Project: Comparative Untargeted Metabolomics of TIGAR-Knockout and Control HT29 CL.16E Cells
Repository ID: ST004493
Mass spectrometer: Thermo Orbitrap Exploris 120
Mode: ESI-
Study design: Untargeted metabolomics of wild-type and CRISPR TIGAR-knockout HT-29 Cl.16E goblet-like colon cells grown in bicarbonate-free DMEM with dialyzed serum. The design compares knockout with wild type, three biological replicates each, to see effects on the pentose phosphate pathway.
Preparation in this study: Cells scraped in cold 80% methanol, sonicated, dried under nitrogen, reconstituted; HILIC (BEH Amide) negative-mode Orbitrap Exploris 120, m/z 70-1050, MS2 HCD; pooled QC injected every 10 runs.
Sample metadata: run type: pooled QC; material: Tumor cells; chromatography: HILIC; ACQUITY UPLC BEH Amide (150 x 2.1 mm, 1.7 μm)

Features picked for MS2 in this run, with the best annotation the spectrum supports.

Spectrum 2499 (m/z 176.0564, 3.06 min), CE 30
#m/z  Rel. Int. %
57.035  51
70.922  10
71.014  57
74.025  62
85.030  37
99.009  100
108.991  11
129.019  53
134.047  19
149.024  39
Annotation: Ion formula C6H10NO5-; adduct and structure open. Confidence 0.98.
Possible structures for C6H11NO5 [M-H]- (probability): CC(=O)NC(C(=O)O)C(O)CO (in silico) (0.16); none of these (0.84)
Peak formulas, by exact mass: 57.035 C3H5O- loss of C3H5NO4; 71.014 C3H3O2- loss of C3H7NO3; 74.025 C2H4NO2- loss of C4H6O3; 85.030 C4H5O2- loss of C2H5NO3; 99.009 C4H3O3- loss of C2H7NO2; 129.019 C5H5O4- loss of CH5NO

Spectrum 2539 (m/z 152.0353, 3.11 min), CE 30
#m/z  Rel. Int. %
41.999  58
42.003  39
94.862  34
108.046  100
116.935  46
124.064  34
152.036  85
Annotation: Likely formula C7H7NO3 ([M-H]-, ion C7H6NO3-). Confidence 0.94.
Possible structures for C7H7NO3 [M-H]- (probability): 4-aminosalicylic acid, Nc1ccc(C(=O)O)c(O)c1 (0.21); 3-amino-5-hydroxybenzoic acid, Nc1cc(O)cc(C(=O)O)c1 (0.04); 3-aminosalicylic acid, Nc1cccc(C(=O)O)c1O (0.04); none of these (0.71)
Peak formulas, by exact mass: 41.999 CNO- loss of C6H6O2; 108.046 C6H6NO- loss of CO2; 152.036 C7H6NO3- precursor

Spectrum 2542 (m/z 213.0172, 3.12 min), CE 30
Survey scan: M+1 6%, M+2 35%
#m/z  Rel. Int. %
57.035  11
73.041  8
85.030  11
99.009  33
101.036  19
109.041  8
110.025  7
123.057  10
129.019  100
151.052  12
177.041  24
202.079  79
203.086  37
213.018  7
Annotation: Ion formula C6H10ClO6-; adduct and structure open. Confidence 0.97.
Peak formulas, by exact mass: 57.035 C3H5O- loss of C3H5ClO5; 85.030 C4H5O2- loss of C2H5ClO4; 99.009 C4H3O3- loss of C2H7ClO3; 129.019 C5H5O4- loss of CH5ClO2; 177.041 C6H9O6- loss of HCl; 213.018 C6H10ClO6- precursor

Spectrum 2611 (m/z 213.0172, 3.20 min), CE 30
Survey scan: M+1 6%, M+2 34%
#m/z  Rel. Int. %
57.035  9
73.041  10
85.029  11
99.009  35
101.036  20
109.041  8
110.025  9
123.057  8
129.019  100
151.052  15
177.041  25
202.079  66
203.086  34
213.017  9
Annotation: Ion formula C6H10ClO6-; adduct and structure open. Confidence 0.97.
Peak formulas, by exact mass: 57.035 C3H5O- loss of C3H5ClO5; 85.029 C4H5O2- loss of C2H5ClO4; 99.009 C4H3O3- loss of C2H7ClO3; 129.019 C5H5O4- loss of CH5ClO2; 177.041 C6H9O6- loss of HCl; 213.017 C6H10ClO6- precursor

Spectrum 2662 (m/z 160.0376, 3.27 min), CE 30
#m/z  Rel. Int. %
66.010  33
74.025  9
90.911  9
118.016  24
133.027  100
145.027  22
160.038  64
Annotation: Likely formula C5H3N7 ([M-H]-, ion C5H2N7-). Confidence 0.97.
Possible structures for C5H3N7 [M-H]- (probability): N#CNc1nc(N)nc(C#N)n1 (in silico) (0.13); [4-(cyanoamino)-1,3,5-triazin-2-yl]cyanamide, N#CNc1ncnc(NC#N)n1 (0.06); N#Cc1nnc2ncnn2c1N (0.04); N#Cc1nc(-n2cnnc2)n[nH]1 (in silico) (0.03); none of these (0.74)

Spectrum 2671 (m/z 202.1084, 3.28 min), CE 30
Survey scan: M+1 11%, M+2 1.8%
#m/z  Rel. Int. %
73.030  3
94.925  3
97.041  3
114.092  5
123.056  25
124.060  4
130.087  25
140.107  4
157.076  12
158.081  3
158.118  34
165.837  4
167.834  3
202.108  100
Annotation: Ion formula C9H16NO4-; adduct and structure open. Likely class: Carboxylic acids and derivatives. Confidence 0.99.
Peak formulas, by exact mass: 73.030 C3H5O2- loss of C6H11NO2; 114.092 C6H12NO- loss of C3H4O3; 130.087 C6H12NO2- loss of C3H4O2; 158.118 C8H16NO2- loss of CO2; 202.108 C9H16NO4- precursor

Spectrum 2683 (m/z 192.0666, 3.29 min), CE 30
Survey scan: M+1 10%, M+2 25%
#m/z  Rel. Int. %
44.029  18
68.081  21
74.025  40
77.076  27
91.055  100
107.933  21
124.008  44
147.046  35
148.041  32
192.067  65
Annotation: Likely formula C10H11NO3 ([M-H]-, ion C10H10NO3-). Confidence 0.95.
Possible structures for C10H11NO3 [M-H]- (probability): N-Formyl-phenylalanine, O=CNC(Cc1ccccc1)C(=O)O (0.44); 3-Methylhippuric acid, Cc1cccc(C(=O)NCC(=O)O)c1 (0.07); 4-Methylhippuric acid, Cc1ccc(C(=O)NCC(=O)O)cc1 (0.06); none of these (0.43)
Peak formulas, by exact mass: 74.025 C2H4NO2- loss of C8H6O; 91.055 C7H7- loss of C3H3NO3; 147.046 C9H7O2- loss of CH3NO; 148.041 C8H6NO2- loss of C2H4O; 192.067 C10H10NO3- precursor

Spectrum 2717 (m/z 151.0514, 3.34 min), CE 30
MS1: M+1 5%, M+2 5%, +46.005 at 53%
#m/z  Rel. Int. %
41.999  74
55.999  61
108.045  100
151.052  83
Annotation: Ion formula C7H7N2O2-; adduct and structure open. Confidence 0.92.
Peak formulas, by exact mass: 41.999 CNO- loss of C6H7NO; 108.045 C6H6NO- loss of HNCO; 151.052 C7H7N2O2- precursor

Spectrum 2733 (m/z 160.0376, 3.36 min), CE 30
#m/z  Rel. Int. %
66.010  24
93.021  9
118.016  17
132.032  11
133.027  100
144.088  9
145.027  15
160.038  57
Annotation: Likely formula C5H3N7 ([M-H]-, ion C5H2N7-). Confidence 0.97.
Possible structures for C5H3N7 [M-H]- (probability): N#CNc1nc(N)nc(C#N)n1 (in silico) (0.13); [4-(cyanoamino)-1,3,5-triazin-2-yl]cyanamide, N#CNc1ncnc(NC#N)n1 (0.06); N#Cc1nnc2ncnn2c1N (0.04); N#Cc1nc(-n2cnnc2)n[nH]1 (in silico) (0.03); none of these (0.74)

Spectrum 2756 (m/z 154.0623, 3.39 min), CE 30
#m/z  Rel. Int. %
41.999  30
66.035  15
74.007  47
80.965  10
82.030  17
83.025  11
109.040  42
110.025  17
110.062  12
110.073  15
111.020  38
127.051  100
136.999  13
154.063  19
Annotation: Ion formula C6H8N3O2-; adduct and structure open. Confidence 1.00.
Peak formulas, by exact mass: 41.999 CNO- loss of C5H8N2O; 66.035 C4H4N- loss of C2H4N2O2; 82.030 C4H4NO- loss of C2H4N2O; 83.025 C3H3N2O- loss of C3H5NO; 109.040 C5H5N2O- loss of CH3NO; 110.025 C5H4NO2- loss of CH4N2; 110.073 C5H8N3- loss of CO2; 111.020 C4H3N2O2- loss of C2H5N; 127.051 C5H7N2O2- loss of HCN; 154.063 C6H8N3O2- precursor

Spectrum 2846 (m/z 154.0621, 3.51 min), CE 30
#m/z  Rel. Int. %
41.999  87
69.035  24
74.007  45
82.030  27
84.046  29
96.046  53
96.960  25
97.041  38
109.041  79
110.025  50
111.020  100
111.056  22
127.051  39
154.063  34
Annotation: Ion formula C6H8N3O2-; adduct and structure open. Confidence 1.00.
Peak formulas, by exact mass: 41.999 CNO- loss of C5H8N2O; 69.035 C4H5O- loss of C2H3N3O; 82.030 C4H4NO- loss of C2H4N2O; 84.046 C4H6NO- loss of C2H2N2O; 96.046 C5H6NO- loss of CH2N2O; 97.041 C4H5N2O- loss of C2H3NO; 109.041 C5H5N2O- loss of CH3NO; 110.025 C5H4NO2- loss of CH4N2; 111.020 C4H3N2O2- loss of C2H5N; 111.056 C5H7N2O- loss of HNCO; 127.051 C5H7N2O2- loss of HCN; 154.063 C6H8N3O2- precursor

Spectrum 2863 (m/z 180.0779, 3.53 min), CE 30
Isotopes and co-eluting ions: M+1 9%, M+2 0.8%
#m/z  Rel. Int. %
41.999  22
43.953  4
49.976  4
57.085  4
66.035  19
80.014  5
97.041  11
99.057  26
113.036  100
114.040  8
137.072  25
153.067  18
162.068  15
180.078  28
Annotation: Ion formula C8H10N3O2-; adduct and structure open. Likely class: Carboxylic acids and derivatives. Confidence 0.99.
Peak formulas, by exact mass: 41.999 CNO- loss of C7H10N2O; 66.035 C4H4N- loss of C4H6N2O2; 80.014 C4H2NO- loss of C4H8N2O; 97.041 C4H5N2O- loss of C4H5NO; 99.057 C4H7N2O- loss of C4H3NO; 113.036 C4H5N2O2- loss of C4H5N; 137.072 C7H9N2O- loss of HNCO; 153.067 C7H9N2O2- loss of HCN; 162.068 C8H8N3O- loss of H2O; 180.078 C8H10N3O2- precursor

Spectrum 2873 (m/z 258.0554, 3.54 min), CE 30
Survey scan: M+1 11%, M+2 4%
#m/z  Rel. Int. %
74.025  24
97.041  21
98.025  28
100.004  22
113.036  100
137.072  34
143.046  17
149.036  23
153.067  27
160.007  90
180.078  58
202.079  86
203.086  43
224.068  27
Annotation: Likely formula C9H13N3O4S ([M-H]-, ion C9H12N3O4S-). Likely class: Carboxylic acids and derivatives. Confidence 0.99.
Peak formulas, by exact mass: 74.025 C2H4NO2- loss of C7H8N2O2S; 97.041 C4H5N2O- loss of C5H7NO3S; 98.025 C4H4NO2- loss of C5H8N2O2S; 100.004 C3H2NO3- loss of C6H10N2OS; 113.036 C4H5N2O2- loss of C5H7NO2S; 137.072 C7H9N2O- loss of C2H3NO3S; 143.046 C5H7N2O3- loss of C4H5NOS; 149.036 C7H5N2O2- loss of C2H7NO2S; 153.067 C7H9N2O2- loss of C2H3NO2S; 160.007 C5H6NO3S- loss of C4H6N2O; 180.078 C8H10N3O2- loss of CH2O2S; 224.068 C9H10N3O4- loss of H2S

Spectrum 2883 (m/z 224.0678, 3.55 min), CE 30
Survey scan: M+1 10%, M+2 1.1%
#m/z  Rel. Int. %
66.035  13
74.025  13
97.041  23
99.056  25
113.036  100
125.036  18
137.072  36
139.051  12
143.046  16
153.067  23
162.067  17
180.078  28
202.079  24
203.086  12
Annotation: Ion formula C9H10N3O4-; adduct and structure open. Likely class: Carboxylic acids and derivatives. Confidence 0.99. May be an in-source fragment of 2873.
Peak formulas, by exact mass: 66.035 C4H4N- loss of C5H6N2O4; 74.025 C2H4NO2- loss of C7H6N2O2; 97.041 C4H5N2O- loss of C5H5NO3; 99.056 C4H7N2O- loss of C5H3NO3; 113.036 C4H5N2O2- loss of C5H5NO2; 125.036 C5H5N2O2- loss of C4H5NO2; 137.072 C7H9N2O- loss of C2HNO3; 139.051 C6H7N2O2- loss of C3H3NO2; 143.046 C5H7N2O3- loss of C4H3NO; 153.067 C7H9N2O2- loss of C2HNO2; 162.067 C8H8N3O- loss of CH2O3; 180.078 C8H10N3O2- loss of CO2

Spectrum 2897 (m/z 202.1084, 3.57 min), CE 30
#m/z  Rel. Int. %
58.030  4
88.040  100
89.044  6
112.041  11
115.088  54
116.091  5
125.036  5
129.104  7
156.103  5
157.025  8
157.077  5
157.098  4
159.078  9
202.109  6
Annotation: Ion formula C9H16NO4-; adduct and structure open. Likely class: Carboxylic acids and derivatives. Confidence 0.93.
Peak formulas, by exact mass: 58.030 C2H4NO- loss of C7H12O3; 88.040 C3H6NO2- loss of C6H10O2; 112.041 C5H6NO2- loss of C4H10O2; 156.103 C8H14NO2- loss of CH2O2; 202.109 C9H16NO4- precursor

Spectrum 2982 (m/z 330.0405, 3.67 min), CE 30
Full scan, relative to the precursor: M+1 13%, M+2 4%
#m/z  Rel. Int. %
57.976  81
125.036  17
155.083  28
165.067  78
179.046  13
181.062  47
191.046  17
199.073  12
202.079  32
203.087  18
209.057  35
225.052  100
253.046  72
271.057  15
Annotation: Likely formula C11H13N3O7S ([M-H]-, ion C11H12N3O7S-). Confidence 0.92.
Peak formulas, by exact mass: 57.976 CNS-; 125.036 C5H5N2O2-; 165.067 C8H9N2O2- loss of C3H3NO5S; 179.046 C8H7N2O3- loss of C3H5NO4S; 181.062 C8H9N2O3- loss of C3H3NO4S; 191.046 C9H7N2O3- loss of C2H5NO4S; 199.073 C8H11N2O4- loss of C3HNO3S; 209.057 C9H9N2O4- loss of C2H3NO3S; 225.052 C9H9N2O5- loss of C2H3NO2S; 253.046 C10H9N2O6- loss of CH3NOS; 271.057 C10H11N2O7- loss of CHNS

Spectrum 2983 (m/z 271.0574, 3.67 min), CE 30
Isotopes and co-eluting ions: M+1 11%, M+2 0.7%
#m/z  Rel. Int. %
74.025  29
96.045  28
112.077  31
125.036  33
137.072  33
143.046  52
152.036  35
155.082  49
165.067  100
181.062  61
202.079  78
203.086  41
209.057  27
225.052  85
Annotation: Ion formula C10H11N2O7-; adduct and structure open. Likely class: Carboxylic acids and derivatives. Confidence 0.94. Co-elutes with 2982, which gives this ion as a fragment: possibly formed in the source.
Peak formulas, by exact mass: 74.025 C2H4NO2- loss of C8H7NO5; 96.045 C5H6NO- loss of C5H5NO6; 125.036 C5H5N2O2- loss of C5H6O5; 137.072 C7H9N2O- loss of C3H2O6; 143.046 C5H7N2O3- loss of C5H4O4; 152.036 C7H6NO3- loss of C3H5NO4; 155.082 C7H11N2O2- loss of C3O5; 165.067 C8H9N2O2- loss of C2H2O5; 181.062 C8H9N2O3- loss of C2H2O4; 209.057 C9H9N2O4- loss of CH2O3; 225.052 C9H9N2O5- loss of CH2O2

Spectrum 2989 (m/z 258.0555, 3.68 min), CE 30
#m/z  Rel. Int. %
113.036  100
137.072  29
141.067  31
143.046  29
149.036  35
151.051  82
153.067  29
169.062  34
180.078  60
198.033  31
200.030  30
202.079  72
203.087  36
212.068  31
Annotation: Ion formula C9H12N3O4S-; adduct and structure open. Confidence 1.00.
Peak formulas, by exact mass: 113.036 C4H5N2O2- loss of C5H7NO2S; 137.072 C7H9N2O- loss of C2H3NO3S; 141.067 C6H9N2O2- loss of C3H3NO2S; 143.046 C5H7N2O3- loss of C4H5NOS; 149.036 C7H5N2O2- loss of C2H7NO2S; 151.051 C7H7N2O2- loss of C2H5NO2S; 153.067 C7H9N2O2- loss of C2H3NO2S; 169.062 C7H9N2O3- loss of C2H3NOS; 180.078 C8H10N3O2- loss of CH2O2S; 212.068 C8H10N3O4- loss of CH2S

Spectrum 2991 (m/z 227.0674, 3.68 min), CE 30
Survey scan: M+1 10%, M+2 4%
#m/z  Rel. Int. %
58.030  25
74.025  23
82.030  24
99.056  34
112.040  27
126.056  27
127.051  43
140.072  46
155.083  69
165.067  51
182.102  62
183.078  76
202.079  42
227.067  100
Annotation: Ion formula C9H11N2O5-; adduct and structure open. Confidence 0.99.
Peak formulas, by exact mass: 58.030 C2H4NO- loss of C7H7NO4; 74.025 C2H4NO2- loss of C7H7NO3; 82.030 C4H4NO- loss of C5H7NO4; 99.056 C4H7N2O- loss of C5H4O4; 112.040 C5H6NO2- loss of C4H5NO3; 126.056 C6H8NO2- loss of C3H3NO3; 127.051 C5H7N2O2- loss of C4H4O3; 140.072 C7H10NO2- loss of C2HNO3; 155.083 C7H11N2O2- loss of C2O3; 165.067 C8H9N2O2- loss of CH2O3; 183.078 C8H11N2O3- loss of CO2; 227.067 C9H11N2O5- precursor

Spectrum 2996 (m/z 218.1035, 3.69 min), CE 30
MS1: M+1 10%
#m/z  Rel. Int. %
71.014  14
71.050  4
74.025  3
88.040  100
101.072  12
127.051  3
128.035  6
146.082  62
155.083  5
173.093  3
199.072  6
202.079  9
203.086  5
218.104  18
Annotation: C9H17NO5, [M-H]-: pantothenic acid or an isomer (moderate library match). CC(C)(CO)C(O)C(=O)NCCC(=O)O.
Peak formulas, by exact mass: 71.014 C3H3O2- loss of C6H13NO3; 71.050 C4H7O- loss of C5H9NO4; 88.040 C3H6NO2- loss of C6H10O3; 146.082 C6H12NO3- loss of C3H4O2; 218.104 C9H16NO5- precursor
